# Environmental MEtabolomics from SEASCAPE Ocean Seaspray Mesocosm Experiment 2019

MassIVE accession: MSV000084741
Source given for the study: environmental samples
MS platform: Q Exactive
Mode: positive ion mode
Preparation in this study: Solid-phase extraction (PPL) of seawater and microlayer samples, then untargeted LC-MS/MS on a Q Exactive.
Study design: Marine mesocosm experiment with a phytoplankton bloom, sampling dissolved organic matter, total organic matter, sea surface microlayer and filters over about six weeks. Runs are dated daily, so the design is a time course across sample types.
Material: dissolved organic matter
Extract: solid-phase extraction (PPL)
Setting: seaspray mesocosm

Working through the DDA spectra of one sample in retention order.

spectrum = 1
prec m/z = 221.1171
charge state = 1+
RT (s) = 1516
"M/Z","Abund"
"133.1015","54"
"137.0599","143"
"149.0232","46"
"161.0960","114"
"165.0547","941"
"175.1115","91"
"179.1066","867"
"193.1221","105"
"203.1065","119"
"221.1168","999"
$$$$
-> Ion formula C13H17O3+; adduct and structure open.
Fragment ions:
- 133.1015 C10H13+ (loss of C3H4O3)
- 137.0599 C8H9O2+ (loss of C5H8O)
- 149.0232 C8H5O3+ (loss of C5H12)
- 161.0960 C11H13O+ (loss of C2H4O2)
- 165.0547 C9H9O3+ (loss of C4H8)
- 175.1115 C12H15O+ (loss of CH2O2)
- 179.1066 C11H15O2+ (loss of C2H2O)
- 193.1221 C12H17O2+ (loss of CO)
- 203.1065 C13H15O2+ (loss of H2O)
- 221.1168 C13H17O3+ (precursor)

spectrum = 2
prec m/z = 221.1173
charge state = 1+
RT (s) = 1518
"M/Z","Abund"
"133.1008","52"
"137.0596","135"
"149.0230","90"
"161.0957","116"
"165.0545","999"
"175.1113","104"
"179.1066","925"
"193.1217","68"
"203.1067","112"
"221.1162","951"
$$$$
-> Ion formula C13H17O3+; adduct and structure open.
Fragment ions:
- 133.1008 C10H13+ (loss of C3H4O3)
- 137.0596 C8H9O2+ (loss of C5H8O)
- 149.0230 C8H5O3+ (loss of C5H12)
- 161.0957 C11H13O+ (loss of C2H4O2)
- 165.0545 C9H9O3+ (loss of C4H8)
- 175.1113 C12H15O+ (loss of CH2O2)
- 179.1066 C11H15O2+ (loss of C2H2O)
- 193.1217 C12H17O2+ (loss of CO)
- 203.1067 C13H15O2+ (loss of H2O)
- 221.1162 C13H17O3+ (precursor)

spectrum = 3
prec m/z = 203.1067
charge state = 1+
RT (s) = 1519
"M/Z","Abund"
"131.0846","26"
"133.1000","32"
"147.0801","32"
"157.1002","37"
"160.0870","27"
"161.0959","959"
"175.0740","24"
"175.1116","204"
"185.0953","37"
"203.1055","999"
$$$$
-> Ion formula C13H15O2+; adduct and structure open.
Fragment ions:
- 161.0959 C11H13O+ (loss of C2H2O)
- 175.1116 C12H15O+ (loss of CO)
- 203.1055 C13H15O2+ (precursor)

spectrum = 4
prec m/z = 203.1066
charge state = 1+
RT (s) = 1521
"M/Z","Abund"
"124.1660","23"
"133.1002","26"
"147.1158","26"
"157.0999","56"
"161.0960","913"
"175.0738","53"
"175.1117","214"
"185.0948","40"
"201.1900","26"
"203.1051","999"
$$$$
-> Ion formula C13H15O2+; adduct and structure open.
Fragment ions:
- 161.0960 C11H13O+ (loss of C2H2O)
- 175.1117 C12H15O+ (loss of CO)
- 203.1051 C13H15O2+ (precursor)

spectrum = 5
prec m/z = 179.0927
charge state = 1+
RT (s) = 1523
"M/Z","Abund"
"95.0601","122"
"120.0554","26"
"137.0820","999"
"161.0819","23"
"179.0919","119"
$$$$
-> Ion formula C8H11N4O+; adduct and structure open.
Fragment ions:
- 95.0601 C5H7N2+ (loss of C3H4N2O)
- 137.0820 C6H9N4+ (loss of C2H2O)
- 179.0919 C8H11N4O+ (precursor)

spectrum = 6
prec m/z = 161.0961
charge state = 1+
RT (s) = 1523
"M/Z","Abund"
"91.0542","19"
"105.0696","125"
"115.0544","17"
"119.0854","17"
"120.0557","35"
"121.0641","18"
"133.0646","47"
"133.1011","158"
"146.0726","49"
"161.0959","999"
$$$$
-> Ion formula C11H13O+; adduct and structure open.
Fragment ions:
- 91.0542 C7H7+ (loss of C4H6O)
- 105.0696 C8H9+ (loss of C3H4O)
- 115.0544 C9H7+ (loss of C2H6O)
- 119.0854 C9H11+ (loss of C2H2O)
- 121.0641 C8H9O+ (loss of C3H4)
- 133.0646 C9H9O+ (loss of C2H4)
- 133.1011 C10H13+ (loss of CO)
- 146.0726 C10H10O+•
- 161.0959 C11H13O+ (precursor)

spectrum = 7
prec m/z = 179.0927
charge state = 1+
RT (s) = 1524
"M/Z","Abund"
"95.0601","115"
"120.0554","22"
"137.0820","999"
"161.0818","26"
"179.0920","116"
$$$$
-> Ion formula C8H11N4O+; adduct and structure open.
Fragment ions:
- 95.0601 C5H7N2+ (loss of C3H4N2O)
- 137.0820 C6H9N4+ (loss of C2H2O)
- 179.0920 C8H11N4O+ (precursor)

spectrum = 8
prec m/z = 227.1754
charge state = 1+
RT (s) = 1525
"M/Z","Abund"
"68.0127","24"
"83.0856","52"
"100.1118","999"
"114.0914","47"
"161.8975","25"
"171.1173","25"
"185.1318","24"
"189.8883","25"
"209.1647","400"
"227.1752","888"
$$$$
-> Ion formula C12H23N2O2+; adduct and structure open.
Fragment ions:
- 83.0856 C6H11+
- 100.1118 C6H14N+
- 114.0914 C6H12NO+
- 209.1647 C12H21N2O+ (loss of H2O)
- 227.1752 C12H23N2O2+ (precursor)

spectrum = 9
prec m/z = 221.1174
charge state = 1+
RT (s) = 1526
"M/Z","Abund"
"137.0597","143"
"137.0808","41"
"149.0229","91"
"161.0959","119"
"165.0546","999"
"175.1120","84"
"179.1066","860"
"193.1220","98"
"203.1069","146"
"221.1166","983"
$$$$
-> Ion formula C13H17O3+; adduct and structure open.
Fragment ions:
- 137.0597 C8H9O2+ (loss of C5H8O)
- 149.0229 C8H5O3+ (loss of C5H12)
- 161.0959 C11H13O+ (loss of C2H4O2)
- 165.0546 C9H9O3+ (loss of C4H8)
- 175.1120 C12H15O+ (loss of CH2O2)
- 179.1066 C11H15O2+ (loss of C2H2O)
- 193.1220 C12H17O2+ (loss of CO)
- 203.1069 C13H15O2+ (loss of H2O)
- 221.1166 C13H17O3+ (precursor)

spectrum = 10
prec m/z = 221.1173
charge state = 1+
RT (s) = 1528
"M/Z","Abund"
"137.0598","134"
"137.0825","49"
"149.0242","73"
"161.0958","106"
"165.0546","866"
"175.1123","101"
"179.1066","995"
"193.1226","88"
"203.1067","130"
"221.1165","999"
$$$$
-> Ion formula C13H17O3+; adduct and structure open.
Fragment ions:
- 137.0598 C8H9O2+ (loss of C5H8O)
- 161.0958 C11H13O+ (loss of C2H4O2)
- 165.0546 C9H9O3+ (loss of C4H8)
- 175.1123 C12H15O+ (loss of CH2O2)
- 179.1066 C11H15O2+ (loss of C2H2O)
- 193.1226 C12H17O2+ (loss of CO)
- 203.1067 C13H15O2+ (loss of H2O)
- 221.1165 C13H17O3+ (precursor)

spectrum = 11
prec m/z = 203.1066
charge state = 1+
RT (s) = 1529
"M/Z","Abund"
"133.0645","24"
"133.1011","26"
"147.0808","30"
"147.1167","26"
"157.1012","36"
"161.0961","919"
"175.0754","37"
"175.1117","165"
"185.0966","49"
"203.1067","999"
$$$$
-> Ion formula C13H15O2+; adduct and structure open.
Fragment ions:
- 161.0961 C11H13O+ (loss of C2H2O)
- 175.0754 C11H11O2+ (loss of C2H4)
- 175.1117 C12H15O+ (loss of CO)
- 185.0966 C13H13O+ (loss of H2O)
- 203.1067 C13H15O2+ (precursor)

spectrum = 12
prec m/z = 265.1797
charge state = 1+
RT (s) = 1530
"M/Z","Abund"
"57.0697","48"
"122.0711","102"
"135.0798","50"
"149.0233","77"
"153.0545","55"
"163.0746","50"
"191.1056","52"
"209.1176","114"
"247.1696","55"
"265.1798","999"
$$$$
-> Ion formula C16H25O3+; adduct and structure open.
Fragment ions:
- 57.0697 C4H9+
- 135.0798 C9H11O+
- 153.0545 C8H9O3+
- 163.0746 C10H11O2+
- 191.1056 C12H15O2+ (loss of C4H10O)
- 209.1176 C12H17O3+ (loss of C4H8)
- 247.1696 C16H23O2+ (loss of H2O)
- 265.1798 C16H25O3+ (precursor)

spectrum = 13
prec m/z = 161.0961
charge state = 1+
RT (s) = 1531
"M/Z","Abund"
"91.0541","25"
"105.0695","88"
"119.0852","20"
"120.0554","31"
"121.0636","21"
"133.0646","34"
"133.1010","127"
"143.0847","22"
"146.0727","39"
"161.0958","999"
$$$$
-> Ion formula C11H13O+; adduct and structure open.
Fragment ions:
- 91.0541 C7H7+ (loss of C4H6O)
- 105.0695 C8H9+ (loss of C3H4O)
- 119.0852 C9H11+ (loss of C2H2O)
- 133.0646 C9H9O+ (loss of C2H4)
- 133.1010 C10H13+ (loss of CO)
- 143.0847 C11H11+ (loss of H2O)
- 146.0727 C10H10O+•
- 161.0958 C11H13O+ (precursor)

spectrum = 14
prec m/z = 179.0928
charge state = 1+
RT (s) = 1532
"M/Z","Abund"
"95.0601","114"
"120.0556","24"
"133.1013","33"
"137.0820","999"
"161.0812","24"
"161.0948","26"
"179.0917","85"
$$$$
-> Ion C8H11N4O+, likely [M+H]+ of C8H10N4O; structure open.
Fragment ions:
- 95.0601 C5H7N2+ (loss of C3H4N2O)
- 137.0820 C6H9N4+ (loss of C2H2O)
- 179.0917 C8H11N4O+ (precursor)

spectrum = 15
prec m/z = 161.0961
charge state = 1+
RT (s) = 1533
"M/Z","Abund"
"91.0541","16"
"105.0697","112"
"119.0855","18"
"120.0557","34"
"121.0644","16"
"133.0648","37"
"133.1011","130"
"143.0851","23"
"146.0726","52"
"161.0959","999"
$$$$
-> Ion formula C11H13O+; adduct and structure open. May be an in-source fragment.
Fragment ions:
- 91.0541 C7H7+ (loss of C4H6O)
- 105.0697 C8H9+ (loss of C3H4O)
- 119.0855 C9H11+ (loss of C2H2O)
- 121.0644 C8H9O+ (loss of C3H4)
- 133.0648 C9H9O+ (loss of C2H4)
- 133.1011 C10H13+ (loss of CO)
- 143.0851 C11H11+ (loss of H2O)
- 146.0726 C10H10O+•
- 161.0959 C11H13O+ (precursor)

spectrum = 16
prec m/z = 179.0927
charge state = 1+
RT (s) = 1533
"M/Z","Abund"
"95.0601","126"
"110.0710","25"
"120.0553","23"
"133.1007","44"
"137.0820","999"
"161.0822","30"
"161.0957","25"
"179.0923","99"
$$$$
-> Ion formula C8H11N4O+; adduct and structure open.
Fragment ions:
- 95.0601 C5H7N2+ (loss of C3H4N2O)
- 137.0820 C6H9N4+ (loss of C2H2O)
- 179.0923 C8H11N4O+ (precursor)

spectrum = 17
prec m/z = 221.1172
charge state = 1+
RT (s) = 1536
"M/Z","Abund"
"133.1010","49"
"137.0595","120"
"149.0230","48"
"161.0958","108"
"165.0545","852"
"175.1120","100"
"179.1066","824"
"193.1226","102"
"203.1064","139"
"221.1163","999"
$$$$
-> Ion formula C13H17O3+; adduct and structure open.
Fragment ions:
- 133.1010 C10H13+ (loss of C3H4O3)
- 137.0595 C8H9O2+ (loss of C5H8O)
- 149.0230 C8H5O3+ (loss of C5H12)
- 161.0958 C11H13O+ (loss of C2H4O2)
- 165.0545 C9H9O3+ (loss of C4H8)
- 175.1120 C12H15O+ (loss of CH2O2)
- 179.1066 C11H15O2+ (loss of C2H2O)
- 193.1226 C12H17O2+ (loss of CO)
- 203.1064 C13H15O2+ (loss of H2O)
- 221.1163 C13H17O3+ (precursor)

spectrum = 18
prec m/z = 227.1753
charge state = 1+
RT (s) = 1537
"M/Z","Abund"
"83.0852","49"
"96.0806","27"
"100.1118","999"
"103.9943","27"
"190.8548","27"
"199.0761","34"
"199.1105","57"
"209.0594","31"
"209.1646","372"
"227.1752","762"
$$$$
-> Ion formula C12H23N2O2+; adduct and structure open.
Fragment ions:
- 83.0852 C6H11+
- 100.1118 C6H14N+
- 209.1646 C12H21N2O+ (loss of H2O)
- 227.1752 C12H23N2O2+ (precursor)

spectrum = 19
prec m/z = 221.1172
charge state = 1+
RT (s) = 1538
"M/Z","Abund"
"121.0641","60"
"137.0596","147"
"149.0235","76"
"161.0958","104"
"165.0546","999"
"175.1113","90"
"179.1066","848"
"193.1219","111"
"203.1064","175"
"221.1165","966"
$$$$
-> Ion formula C13H17O3+; adduct and structure open.
Fragment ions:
- 121.0641 C8H9O+
- 137.0596 C8H9O2+ (loss of C5H8O)
- 149.0235 C8H5O3+ (loss of C5H12)
- 161.0958 C11H13O+ (loss of C2H4O2)
- 165.0546 C9H9O3+ (loss of C4H8)
- 175.1113 C12H15O+ (loss of CH2O2)
- 179.1066 C11H15O2+ (loss of C2H2O)
- 193.1219 C12H17O2+ (loss of CO)
- 203.1064 C13H15O2+ (loss of H2O)
- 221.1165 C13H17O3+ (precursor)

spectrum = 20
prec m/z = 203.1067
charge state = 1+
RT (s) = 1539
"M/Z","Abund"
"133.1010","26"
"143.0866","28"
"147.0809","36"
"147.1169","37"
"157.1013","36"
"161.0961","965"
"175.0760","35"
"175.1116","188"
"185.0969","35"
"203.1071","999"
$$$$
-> Ion formula C13H15O2+; adduct and structure open.
Fragment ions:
- 161.0961 C11H13O+ (loss of C2H2O)
- 175.1116 C12H15O+ (loss of CO)
- 203.1071 C13H15O2+ (precursor)

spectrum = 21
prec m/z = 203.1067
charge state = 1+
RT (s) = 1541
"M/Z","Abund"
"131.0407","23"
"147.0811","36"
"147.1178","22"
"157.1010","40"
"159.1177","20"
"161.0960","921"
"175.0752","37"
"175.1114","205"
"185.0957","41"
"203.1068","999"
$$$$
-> Ion formula C13H15O2+; adduct and structure open.
Fragment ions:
- 157.1010 C12H13+ (loss of CH2O2)
- 161.0960 C11H13O+ (loss of C2H2O)
- 175.0752 C11H11O2+ (loss of C2H4)
- 175.1114 C12H15O+ (loss of CO)
- 185.0957 C13H13O+ (loss of H2O)
- 203.1068 C13H15O2+ (precursor)

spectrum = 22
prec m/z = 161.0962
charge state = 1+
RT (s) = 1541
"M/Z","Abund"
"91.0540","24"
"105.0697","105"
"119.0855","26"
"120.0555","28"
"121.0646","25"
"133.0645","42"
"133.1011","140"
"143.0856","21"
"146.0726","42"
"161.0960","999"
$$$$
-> Ion formula C11H13O+; adduct and structure open.
Fragment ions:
- 91.0540 C7H7+ (loss of C4H6O)
- 105.0697 C8H9+ (loss of C3H4O)
- 119.0855 C9H11+ (loss of C2H2O)
- 121.0646 C8H9O+ (loss of C3H4)
- 133.0645 C9H9O+ (loss of C2H4)
- 133.1011 C10H13+ (loss of CO)
- 143.0856 C11H11+ (loss of H2O)
- 146.0726 C10H10O+•
- 161.0960 C11H13O+ (precursor)

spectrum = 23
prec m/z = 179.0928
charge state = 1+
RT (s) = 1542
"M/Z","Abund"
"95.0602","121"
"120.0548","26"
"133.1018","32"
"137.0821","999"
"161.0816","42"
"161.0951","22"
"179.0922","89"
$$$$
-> Ion formula C8H11N4O+; adduct and structure open.
Fragment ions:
- 95.0602 C5H7N2+ (loss of C3H4N2O)
- 137.0821 C6H9N4+ (loss of C2H2O)
- 161.0816 C8H9N4+ (loss of H2O)
- 179.0922 C8H11N4O+ (precursor)

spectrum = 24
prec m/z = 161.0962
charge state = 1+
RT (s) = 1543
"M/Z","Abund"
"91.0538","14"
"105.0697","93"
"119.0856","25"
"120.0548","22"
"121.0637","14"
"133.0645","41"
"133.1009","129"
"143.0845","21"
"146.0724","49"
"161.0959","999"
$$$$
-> Ion formula C11H13O+; adduct and structure open.
Fragment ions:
- 91.0538 C7H7+ (loss of C4H6O)
- 105.0697 C8H9+ (loss of C3H4O)
- 119.0856 C9H11+ (loss of C2H2O)
- 121.0637 C8H9O+ (loss of C3H4)
- 133.0645 C9H9O+ (loss of C2H4)
- 133.1009 C10H13+ (loss of CO)
- 143.0845 C11H11+ (loss of H2O)
- 146.0724 C10H10O+•
- 161.0959 C11H13O+ (precursor)

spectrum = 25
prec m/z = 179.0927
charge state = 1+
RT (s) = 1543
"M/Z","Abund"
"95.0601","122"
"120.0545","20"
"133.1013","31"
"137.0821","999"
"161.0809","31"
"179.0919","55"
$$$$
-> Ion C8H11N4O+, likely [M+H]+ of C8H10N4O; structure open.
Fragment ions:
- 95.0601 C5H7N2+ (loss of C3H4N2O)
- 137.0821 C6H9N4+ (loss of C2H2O)
- 179.0919 C8H11N4O+ (precursor)

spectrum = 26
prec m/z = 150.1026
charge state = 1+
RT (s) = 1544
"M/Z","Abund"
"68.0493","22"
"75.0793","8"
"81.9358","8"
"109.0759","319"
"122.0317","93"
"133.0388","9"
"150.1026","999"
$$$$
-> Ion formula C8H12N3+; adduct and structure open.
Fragment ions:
- 68.0493 C4H6N+ (loss of C4H6N2)
- 109.0759 C6H9N2+ (loss of C2H3N)
- 150.1026 C8H12N3+ (precursor)

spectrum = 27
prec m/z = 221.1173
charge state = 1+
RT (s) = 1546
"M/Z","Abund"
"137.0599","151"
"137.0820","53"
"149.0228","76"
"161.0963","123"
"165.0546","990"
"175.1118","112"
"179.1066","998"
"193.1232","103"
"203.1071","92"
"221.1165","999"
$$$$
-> Ion formula C13H17O3+; adduct and structure open.
Fragment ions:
- 137.0599 C8H9O2+ (loss of C5H8O)
- 149.0228 C8H5O3+ (loss of C5H12)
- 161.0963 C11H13O+ (loss of C2H4O2)
- 165.0546 C9H9O3+ (loss of C4H8)
- 175.1118 C12H15O+ (loss of CH2O2)
- 179.1066 C11H15O2+ (loss of C2H2O)
- 203.1071 C13H15O2+ (loss of H2O)
- 221.1165 C13H17O3+ (precursor)

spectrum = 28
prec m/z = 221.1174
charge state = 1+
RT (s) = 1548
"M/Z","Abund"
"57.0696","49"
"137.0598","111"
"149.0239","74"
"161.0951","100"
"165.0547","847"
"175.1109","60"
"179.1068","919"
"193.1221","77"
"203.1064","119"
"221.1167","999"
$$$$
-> Ion formula C13H17O3+; adduct and structure open.
Fragment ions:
- 57.0696 C4H9+
- 137.0598 C8H9O2+ (loss of C5H8O)
- 149.0239 C8H5O3+ (loss of C5H12)
- 161.0951 C11H13O+ (loss of C2H4O2)
- 165.0547 C9H9O3+ (loss of C4H8)
- 175.1109 C12H15O+ (loss of CH2O2)
- 179.1068 C11H15O2+ (loss of C2H2O)
- 193.1221 C12H17O2+ (loss of CO)
- 203.1064 C13H15O2+ (loss of H2O)
- 221.1167 C13H17O3+ (precursor)

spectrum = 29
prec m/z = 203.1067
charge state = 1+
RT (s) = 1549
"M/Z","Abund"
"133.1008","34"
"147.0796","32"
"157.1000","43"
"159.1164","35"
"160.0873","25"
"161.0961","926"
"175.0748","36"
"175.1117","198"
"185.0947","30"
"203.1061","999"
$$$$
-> Ion formula C13H15O2+; adduct and structure open.
Fragment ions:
- 157.1000 C12H13+ (loss of CH2O2)
- 161.0961 C11H13O+ (loss of C2H2O)
- 175.1117 C12H15O+ (loss of CO)
- 203.1061 C13H15O2+ (precursor)

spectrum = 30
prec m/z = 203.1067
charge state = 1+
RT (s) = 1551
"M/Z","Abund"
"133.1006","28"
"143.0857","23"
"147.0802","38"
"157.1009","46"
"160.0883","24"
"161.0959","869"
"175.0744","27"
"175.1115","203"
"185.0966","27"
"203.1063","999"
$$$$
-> Ion formula C13H15O2+; adduct and structure open.
Fragment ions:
- 147.0802 C10H11O+ (loss of C3H4O)
- 157.1009 C12H13+ (loss of CH2O2)
- 161.0959 C11H13O+ (loss of C2H2O)
- 175.1115 C12H15O+ (loss of CO)
- 203.1063 C13H15O2+ (precursor)

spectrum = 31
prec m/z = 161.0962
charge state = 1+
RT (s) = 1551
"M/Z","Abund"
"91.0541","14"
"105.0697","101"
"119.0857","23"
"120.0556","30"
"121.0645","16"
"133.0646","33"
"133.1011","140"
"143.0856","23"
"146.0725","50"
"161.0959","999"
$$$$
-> Ion formula C11H13O+; adduct and structure open.
Fragment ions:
- 91.0541 C7H7+ (loss of C4H6O)
- 105.0697 C8H9+ (loss of C3H4O)
- 119.0857 C9H11+ (loss of C2H2O)
- 121.0645 C8H9O+ (loss of C3H4)
- 133.0646 C9H9O+ (loss of C2H4)
- 133.1011 C10H13+ (loss of CO)
- 143.0856 C11H11+ (loss of H2O)
- 146.0725 C10H10O+•
- 161.0959 C11H13O+ (precursor)

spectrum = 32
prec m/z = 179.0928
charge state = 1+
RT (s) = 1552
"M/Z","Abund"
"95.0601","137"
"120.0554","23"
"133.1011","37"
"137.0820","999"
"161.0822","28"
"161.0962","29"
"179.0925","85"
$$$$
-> Ion formula C8H11N4O+; adduct and structure open.
Fragment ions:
- 95.0601 C5H7N2+ (loss of C3H4N2O)
- 137.0820 C6H9N4+ (loss of C2H2O)
- 179.0925 C8H11N4O+ (precursor)

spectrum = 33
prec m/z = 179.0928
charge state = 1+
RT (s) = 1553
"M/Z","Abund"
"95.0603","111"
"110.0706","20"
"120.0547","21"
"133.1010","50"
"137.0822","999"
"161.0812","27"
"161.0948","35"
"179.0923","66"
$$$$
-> Ion formula C8H11N4O+; adduct and structure open.
Fragment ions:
- 95.0603 C5H7N2+ (loss of C3H4N2O)
- 137.0822 C6H9N4+ (loss of C2H2O)
- 179.0923 C8H11N4O+ (precursor)

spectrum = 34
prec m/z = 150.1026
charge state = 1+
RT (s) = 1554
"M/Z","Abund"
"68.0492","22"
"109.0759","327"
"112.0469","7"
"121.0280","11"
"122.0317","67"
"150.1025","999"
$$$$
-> Ion formula C8H12N3+; adduct and structure open.
Fragment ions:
- 68.0492 C4H6N+ (loss of C4H6N2)
- 109.0759 C6H9N2+ (loss of C2H3N)
- 150.1025 C8H12N3+ (precursor)

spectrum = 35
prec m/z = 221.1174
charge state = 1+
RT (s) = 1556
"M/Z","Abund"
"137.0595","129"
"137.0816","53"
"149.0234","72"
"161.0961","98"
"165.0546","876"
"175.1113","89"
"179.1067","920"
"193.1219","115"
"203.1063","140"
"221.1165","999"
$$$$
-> Ion formula C13H17O3+; adduct and structure open.
Fragment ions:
- 137.0595 C8H9O2+ (loss of C5H8O)
- 149.0234 C8H5O3+ (loss of C5H12)
- 161.0961 C11H13O+ (loss of C2H4O2)
- 165.0546 C9H9O3+ (loss of C4H8)
- 175.1113 C12H15O+ (loss of CH2O2)
- 179.1067 C11H15O2+ (loss of C2H2O)
- 193.1219 C12H17O2+ (loss of CO)
- 203.1063 C13H15O2+ (loss of H2O)
- 221.1165 C13H17O3+ (precursor)

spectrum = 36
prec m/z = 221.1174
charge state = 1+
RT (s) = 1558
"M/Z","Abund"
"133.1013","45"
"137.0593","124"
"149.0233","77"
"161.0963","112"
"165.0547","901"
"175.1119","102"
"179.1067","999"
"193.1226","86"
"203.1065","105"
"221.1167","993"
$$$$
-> Ion formula C13H17O3+; adduct and structure open.
Fragment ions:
- 133.1013 C10H13+ (loss of C3H4O3)
- 137.0593 C8H9O2+ (loss of C5H8O)
- 149.0233 C8H5O3+ (loss of C5H12)
- 161.0963 C11H13O+ (loss of C2H4O2)
- 165.0547 C9H9O3+ (loss of C4H8)
- 175.1119 C12H15O+ (loss of CH2O2)
- 179.1067 C11H15O2+ (loss of C2H2O)
- 193.1226 C12H17O2+ (loss of CO)
- 203.1065 C13H15O2+ (loss of H2O)
- 221.1167 C13H17O3+ (precursor)

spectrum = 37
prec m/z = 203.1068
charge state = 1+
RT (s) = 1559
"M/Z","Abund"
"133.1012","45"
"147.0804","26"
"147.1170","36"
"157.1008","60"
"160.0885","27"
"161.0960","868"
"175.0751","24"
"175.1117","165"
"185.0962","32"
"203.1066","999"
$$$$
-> Ion formula C13H15O2+; adduct and structure open.
Fragment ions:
- 133.1012 C10H13+ (loss of C3H2O2)
- 147.1170 C11H15+ (loss of C2O2)
- 157.1008 C12H13+ (loss of CH2O2)
- 161.0960 C11H13O+ (loss of C2H2O)
- 175.1117 C12H15O+ (loss of CO)
- 203.1066 C13H15O2+ (precursor)

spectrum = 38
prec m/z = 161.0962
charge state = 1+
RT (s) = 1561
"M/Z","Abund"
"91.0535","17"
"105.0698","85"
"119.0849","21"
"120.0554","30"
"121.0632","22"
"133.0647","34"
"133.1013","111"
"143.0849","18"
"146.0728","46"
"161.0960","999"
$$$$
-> Ion formula C11H13O+; adduct and structure open.
Fragment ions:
- 91.0535 C7H7+ (loss of C4H6O)
- 105.0698 C8H9+ (loss of C3H4O)
- 119.0849 C9H11+ (loss of C2H2O)
- 133.0647 C9H9O+ (loss of C2H4)
- 133.1013 C10H13+ (loss of CO)
- 143.0849 C11H11+ (loss of H2O)
- 146.0728 C10H10O+•
- 161.0960 C11H13O+ (precursor)
